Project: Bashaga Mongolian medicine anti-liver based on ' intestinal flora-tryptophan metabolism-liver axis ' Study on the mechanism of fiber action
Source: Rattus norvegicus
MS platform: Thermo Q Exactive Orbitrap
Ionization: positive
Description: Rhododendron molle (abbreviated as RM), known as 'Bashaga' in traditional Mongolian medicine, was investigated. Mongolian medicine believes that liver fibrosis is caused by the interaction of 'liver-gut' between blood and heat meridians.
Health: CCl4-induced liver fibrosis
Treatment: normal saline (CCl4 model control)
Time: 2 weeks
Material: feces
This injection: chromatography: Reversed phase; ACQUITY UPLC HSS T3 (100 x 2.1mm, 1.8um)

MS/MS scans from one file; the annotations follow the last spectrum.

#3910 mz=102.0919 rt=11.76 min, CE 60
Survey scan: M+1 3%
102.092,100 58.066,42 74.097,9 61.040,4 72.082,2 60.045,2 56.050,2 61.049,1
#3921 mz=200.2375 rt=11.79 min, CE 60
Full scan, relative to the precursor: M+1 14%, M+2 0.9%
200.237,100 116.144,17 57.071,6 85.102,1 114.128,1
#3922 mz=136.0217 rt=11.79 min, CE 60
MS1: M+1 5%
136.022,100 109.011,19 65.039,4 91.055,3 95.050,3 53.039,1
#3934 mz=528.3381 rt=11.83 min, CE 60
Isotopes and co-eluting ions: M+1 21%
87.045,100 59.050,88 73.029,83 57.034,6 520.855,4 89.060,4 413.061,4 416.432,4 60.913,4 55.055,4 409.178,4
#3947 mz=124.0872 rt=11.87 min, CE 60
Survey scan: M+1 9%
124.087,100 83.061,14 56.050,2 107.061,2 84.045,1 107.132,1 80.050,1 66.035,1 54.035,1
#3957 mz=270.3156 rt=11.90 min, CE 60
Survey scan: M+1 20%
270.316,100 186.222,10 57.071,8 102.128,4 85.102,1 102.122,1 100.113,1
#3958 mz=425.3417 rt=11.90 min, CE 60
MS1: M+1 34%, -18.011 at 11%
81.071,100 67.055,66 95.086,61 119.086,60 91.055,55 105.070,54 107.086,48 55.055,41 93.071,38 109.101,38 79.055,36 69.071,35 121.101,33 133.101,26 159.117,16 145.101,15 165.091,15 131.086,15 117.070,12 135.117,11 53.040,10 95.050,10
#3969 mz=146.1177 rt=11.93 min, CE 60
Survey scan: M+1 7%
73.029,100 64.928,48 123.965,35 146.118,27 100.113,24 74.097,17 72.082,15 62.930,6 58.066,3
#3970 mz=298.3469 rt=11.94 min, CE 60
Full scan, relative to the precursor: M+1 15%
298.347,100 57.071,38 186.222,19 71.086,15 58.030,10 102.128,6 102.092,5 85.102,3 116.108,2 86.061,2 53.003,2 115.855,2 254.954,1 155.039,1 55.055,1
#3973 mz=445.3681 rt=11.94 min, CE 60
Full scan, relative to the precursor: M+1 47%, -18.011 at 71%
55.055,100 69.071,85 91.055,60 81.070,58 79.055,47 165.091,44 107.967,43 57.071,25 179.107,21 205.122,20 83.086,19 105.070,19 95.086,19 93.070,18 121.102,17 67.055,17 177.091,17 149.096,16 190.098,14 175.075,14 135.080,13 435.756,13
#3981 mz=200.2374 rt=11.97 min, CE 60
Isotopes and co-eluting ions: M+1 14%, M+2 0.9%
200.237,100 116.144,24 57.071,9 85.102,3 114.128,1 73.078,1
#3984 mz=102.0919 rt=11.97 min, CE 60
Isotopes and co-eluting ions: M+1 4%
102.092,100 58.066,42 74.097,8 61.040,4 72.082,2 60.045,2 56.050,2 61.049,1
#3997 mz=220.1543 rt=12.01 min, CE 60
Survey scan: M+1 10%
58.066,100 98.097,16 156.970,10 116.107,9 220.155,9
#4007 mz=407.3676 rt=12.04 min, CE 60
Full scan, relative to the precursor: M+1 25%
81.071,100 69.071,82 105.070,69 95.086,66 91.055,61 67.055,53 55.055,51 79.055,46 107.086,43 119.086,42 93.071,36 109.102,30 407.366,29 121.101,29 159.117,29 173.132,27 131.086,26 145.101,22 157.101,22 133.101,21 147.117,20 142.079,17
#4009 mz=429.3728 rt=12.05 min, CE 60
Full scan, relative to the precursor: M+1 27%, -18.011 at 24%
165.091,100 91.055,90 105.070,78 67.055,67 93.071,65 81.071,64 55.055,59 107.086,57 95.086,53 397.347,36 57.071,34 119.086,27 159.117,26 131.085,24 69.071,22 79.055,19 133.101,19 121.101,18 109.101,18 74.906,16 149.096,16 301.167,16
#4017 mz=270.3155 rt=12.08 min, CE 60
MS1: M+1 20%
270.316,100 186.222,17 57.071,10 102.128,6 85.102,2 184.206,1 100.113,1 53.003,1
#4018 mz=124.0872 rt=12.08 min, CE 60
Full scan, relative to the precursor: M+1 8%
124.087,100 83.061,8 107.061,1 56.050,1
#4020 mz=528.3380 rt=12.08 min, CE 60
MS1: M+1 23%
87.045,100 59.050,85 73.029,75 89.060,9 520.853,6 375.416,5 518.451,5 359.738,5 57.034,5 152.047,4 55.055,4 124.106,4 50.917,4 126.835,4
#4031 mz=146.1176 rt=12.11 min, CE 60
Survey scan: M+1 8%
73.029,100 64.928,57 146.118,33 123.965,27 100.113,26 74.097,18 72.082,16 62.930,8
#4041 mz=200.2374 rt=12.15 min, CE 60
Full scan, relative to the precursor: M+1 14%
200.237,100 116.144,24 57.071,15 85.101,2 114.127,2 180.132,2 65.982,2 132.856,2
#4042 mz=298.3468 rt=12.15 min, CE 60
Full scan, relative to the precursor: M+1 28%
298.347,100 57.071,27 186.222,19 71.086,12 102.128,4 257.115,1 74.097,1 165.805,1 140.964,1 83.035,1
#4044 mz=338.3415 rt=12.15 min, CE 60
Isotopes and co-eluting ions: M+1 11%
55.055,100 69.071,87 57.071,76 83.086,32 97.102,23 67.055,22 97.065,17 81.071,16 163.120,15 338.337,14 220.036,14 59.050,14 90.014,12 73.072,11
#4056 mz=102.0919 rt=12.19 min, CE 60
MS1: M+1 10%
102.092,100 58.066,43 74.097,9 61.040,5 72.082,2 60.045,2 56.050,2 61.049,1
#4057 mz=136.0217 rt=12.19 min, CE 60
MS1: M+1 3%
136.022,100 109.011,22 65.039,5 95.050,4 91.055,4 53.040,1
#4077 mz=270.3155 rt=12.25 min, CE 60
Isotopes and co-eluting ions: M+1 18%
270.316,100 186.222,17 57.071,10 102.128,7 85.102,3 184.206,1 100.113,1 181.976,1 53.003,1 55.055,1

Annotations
3910 (102.0919): Composition C5H12NO+; not identified further.
Peak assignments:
- m/z 102.092 C5H12NO+ precursor
- m/z 74.097 C4H12N+
- m/z 72.082 C4H10N+
- m/z 60.045 C2H6NO+
- m/z 58.066 C3H8N+
- m/z 56.050 C3H6N+
3921 (200.2375): Composition C13H30N+; not identified further. Class: Organonitrogen compounds.
Peak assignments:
- m/z 200.237 C13H30N+ precursor
- m/z 116.144 C7H18N+
- m/z 85.102 C6H13+
- m/z 57.071 C4H9+
3922 (136.0217): Composition C7H6NS+; not identified further. Class: Benzothiazoles.
Peak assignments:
- m/z 136.022 C7H6NS+ precursor
- m/z 109.011 C6H5S+
- m/z 65.039 C5H5+
3934 (528.3381): C24H50NO11+; most likely C24H46O11 as [M+NH4]+. No structure assigned.
Peak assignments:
- m/z 89.060 C4H9O2+
- m/z 87.045 C4H7O2+
- m/z 73.029 C3H5O2+
- m/z 59.050 C3H7O+
- m/z 57.034 C3H5O+
3947 (124.0872): Composition C6H10N3+; not identified further.
Peak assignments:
- m/z 124.087 C6H10N3+ precursor
- m/z 107.061 C6H7N2+
- m/z 83.061 C4H7N2+
- m/z 80.050 C5H6N+
- m/z 66.035 C4H4N+
- m/z 56.050 C3H6N+
3957 (270.3156): Composition C18H40N+; not identified further. Class: Organonitrogen compounds.
Peak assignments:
- m/z 270.316 C18H40N+ precursor
- m/z 186.222 C12H28N+
- m/z 102.128 C6H16N+
- m/z 100.113 C6H14N+
- m/z 85.102 C6H13+
- m/z 57.071 C4H9+
3958 (425.3417): Composition C29H45O2+; not identified further.
Chance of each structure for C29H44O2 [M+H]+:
- C=C(C)C1CCC2(C=O)CCC3(C)C(CCC4C5(C)CCC(=O)C(C)C5CCC43C)C12, p=0.07
- CC1CCC2(C=O)CCC3(C)C(=CCC4C5(C)CCC(=O)C(C)(C)C5CCC43C)C2C1, p=0.07
- something else, p=0.86
Peak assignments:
- m/z 159.117 C12H15+
- m/z 145.101 C11H13+
- m/z 135.117 C10H15+
- m/z 133.101 C10H13+
- m/z 131.086 C10H11+
- m/z 121.101 C9H13+
- m/z 119.086 C9H11+
- m/z 117.070 C9H9+
- m/z 109.101 C8H13+
- m/z 107.086 C8H11+
- m/z 105.070 C8H9+
- m/z 95.086 C7H11+
- m/z 95.050 C6H7O+
- m/z 93.071 C7H9+
- m/z 91.055 C7H7+
- m/z 81.071 C6H9+
- m/z 79.055 C6H7+
- m/z 69.071 C5H9+
- m/z 67.055 C5H7+
- m/z 55.055 C4H7+
- m/z 53.040 C4H5+
3969 (146.1177): Composition C7H16NO2+; not identified further.
Peak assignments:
- m/z 146.118 C7H16NO2+ precursor
- m/z 100.113 C6H14N+
- m/z 74.097 C4H12N+
- m/z 73.029 C3H5O2+
- m/z 72.082 C4H10N+
3970 (298.3469): Composition C20H44N+; not identified further. Class: Organonitrogen compounds.
Peak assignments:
- m/z 298.347 C20H44N+ precursor
- m/z 186.222 C12H28N+
- m/z 102.128 C6H16N+
- m/z 85.102 C6H13+
- m/z 71.086 C5H11+
- m/z 57.071 C4H9+
3973 (445.3681): Composition C29H49O3+; not identified further.
Chance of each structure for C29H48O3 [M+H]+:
- Cc1c(C)c2c(c(C)c1O)CC(=O)C(C)(CCCC(C)CCCC(C)CCCC(C)C)O2, p=0.08
- Cc1c(C)c2c(c(C=O)c1O)CCC(C)(CCCC(C)CCCC(C)CCCC(C)C)O2, p=0.07
- Cc1cc2c(c(C)c1OC=O)CCC(C)(CCCC(C)CCCC(C)CCCC(C)C)O2, p=0.06
- Cc1c(OC=O)cc2c(c1C)OC(C)(CCCC(C)CCCC(C)CCCC(C)C)CC2, p=0.04
- Cc1c(O)c(C=O)c(C)c2c1CCC(C)(CCCC(C)CCCC(C)CCCC(C)C)O2, p=0.04
- something else, p=0.71
Peak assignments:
- m/z 205.122 C13H17O2+
- m/z 179.107 C11H15O2+
- m/z 177.091 C11H13O2+
- m/z 165.091 C10H13O2+
- m/z 149.096 C10H13O+
- m/z 135.080 C9H11O+
- m/z 121.102 C9H13+
- m/z 105.070 C8H9+
- m/z 95.086 C7H11+
- m/z 93.070 C7H9+
- m/z 91.055 C7H7+
- m/z 83.086 C6H11+
- m/z 81.070 C6H9+
- m/z 79.055 C6H7+
- m/z 69.071 C5H9+
- m/z 67.055 C5H7+
- m/z 57.071 C4H9+
- m/z 55.055 C4H7+
3981 (200.2374): Composition C13H30N+; not identified further. Class: Organonitrogen compounds.
Peak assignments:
- m/z 200.237 C13H30N+ precursor
- m/z 116.144 C7H18N+
- m/z 114.128 C7H16N+
- m/z 85.102 C6H13+
- m/z 57.071 C4H9+
3984 (102.0919): Composition C5H12NO+; not identified further.
Peak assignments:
- m/z 102.092 C5H12NO+ precursor
- m/z 74.097 C4H12N+
- m/z 72.082 C4H10N+
- m/z 60.045 C2H6NO+
- m/z 58.066 C3H8N+
3997 (220.1543): Composition C10H22NO4+; not identified further.
Peak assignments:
- m/z 220.155 C10H22NO4+ precursor
- m/z 116.107 C6H14NO+
- m/z 98.097 C6H12N+
- m/z 58.066 C3H8N+
4007 (407.3676): Composition C30H47+; not identified further.
Peak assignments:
- m/z 407.366 C30H47+ precursor
- m/z 159.117 C12H15+
- m/z 157.101 C12H13+
- m/z 147.117 C11H15+
- m/z 145.101 C11H13+
- m/z 142.079 C11H10+•
- m/z 133.101 C10H13+
- m/z 131.086 C10H11+
- m/z 121.101 C9H13+
- m/z 119.086 C9H11+
- m/z 109.102 C8H13+
- m/z 107.086 C8H11+
- m/z 105.070 C8H9+
- m/z 95.086 C7H11+
- m/z 93.071 C7H9+
- m/z 91.055 C7H7+
- m/z 81.071 C6H9+
- m/z 79.055 C6H7+
- m/z 69.071 C5H9+
- m/z 67.055 C5H7+
- m/z 55.055 C4H7+
4009 (429.3728): Composition C29H49O2+; not identified further.
Chance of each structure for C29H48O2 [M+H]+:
- Cc1c(C)c2c(c(C)c1O)C=CC(C)(CCCC(C)CCCC(C)CCCC(C)C)O2, p=0.36
- CC(=CCC1=C(C)C(=O)C(C)=C(C)C1=O)CCCC(C)CCCC(C)CCCC(C)C, p=0.10
- something else, p=0.54
Peak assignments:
- m/z 397.347 C28H45O+
- m/z 165.091 C10H13O2+
- m/z 159.117 C12H15+
- m/z 149.096 C10H13O+
- m/z 133.101 C10H13+
- m/z 131.085 C10H11+
- m/z 119.086 C9H11+
- m/z 109.101 C8H13+
- m/z 107.086 C8H11+
- m/z 105.070 C8H9+
- m/z 95.086 C7H11+
- m/z 93.071 C7H9+
- m/z 91.055 C7H7+
- m/z 81.071 C6H9+
- m/z 79.055 C6H7+
- m/z 69.071 C5H9+
- m/z 67.055 C5H7+
- m/z 57.071 C4H9+
- m/z 55.055 C4H7+
4017 (270.3155): Composition C18H40N+; not identified further. Class: Organonitrogen compounds.
Peak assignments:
- m/z 270.316 C18H40N+ precursor
- m/z 186.222 C12H28N+
- m/z 102.128 C6H16N+
- m/z 85.102 C6H13+
- m/z 57.071 C4H9+
4018 (124.0872): Composition C6H10N3+; not identified further.
Peak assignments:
- m/z 124.087 C6H10N3+ precursor
- m/z 107.061 C6H7N2+
- m/z 83.061 C4H7N2+
- m/z 56.050 C3H6N+
4020 (528.3380): C24H50NO11+; most likely C24H46O11 as [M+NH4]+. No structure assigned.
Peak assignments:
- m/z 89.060 C4H9O2+
- m/z 87.045 C4H7O2+
- m/z 73.029 C3H5O2+
- m/z 59.050 C3H7O+
- m/z 57.034 C3H5O+
4031 (146.1176): Composition C7H16NO2+; not identified further.
Peak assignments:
- m/z 146.118 C7H16NO2+ precursor
- m/z 100.113 C6H14N+
- m/z 74.097 C4H12N+
- m/z 73.029 C3H5O2+
- m/z 72.082 C4H10N+
4041 (200.2374): Composition C13H30N+; not identified further. Class: Organonitrogen compounds.
Peak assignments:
- m/z 200.237 C13H30N+ precursor
- m/z 116.144 C7H18N+
- m/z 114.127 C7H16N+
- m/z 85.101 C6H13+
- m/z 57.071 C4H9+
4042 (298.3468): Composition C20H44N+; not identified further. Class: Organonitrogen compounds.
Peak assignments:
- m/z 298.347 C20H44N+ precursor
- m/z 186.222 C12H28N+
- m/z 102.128 C6H16N+
- m/z 71.086 C5H11+
- m/z 57.071 C4H9+
4044 (338.3415): Composition C22H44NO+; not identified further.
Peak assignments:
- m/z 97.102 C7H13+
- m/z 97.065 C6H9O+
- m/z 83.086 C6H11+
- m/z 81.071 C6H9+
- m/z 69.071 C5H9+
- m/z 67.055 C5H7+
- m/z 59.050 C3H7O+
- m/z 57.071 C4H9+
- m/z 55.055 C4H7+
4056 (102.0919): Composition C5H12NO+; not identified further.
Peak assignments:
- m/z 102.092 C5H12NO+ precursor
- m/z 74.097 C4H12N+
- m/z 72.082 C4H10N+
- m/z 60.045 C2H6NO+
- m/z 58.066 C3H8N+
4057 (136.0217): Composition C7H6NS+; not identified further. Class: Benzothiazoles.
Peak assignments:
- m/z 136.022 C7H6NS+ precursor
- m/z 109.011 C6H5S+
- m/z 65.039 C5H5+
4077 (270.3155): Composition C18H40N+; not identified further. Class: Organonitrogen compounds.
Peak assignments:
- m/z 270.316 C18H40N+ precursor
- m/z 186.222 C12H28N+
- m/z 102.128 C6H16N+
- m/z 100.113 C6H14N+
- m/z 85.102 C6H13+
- m/z 57.071 C4H9+
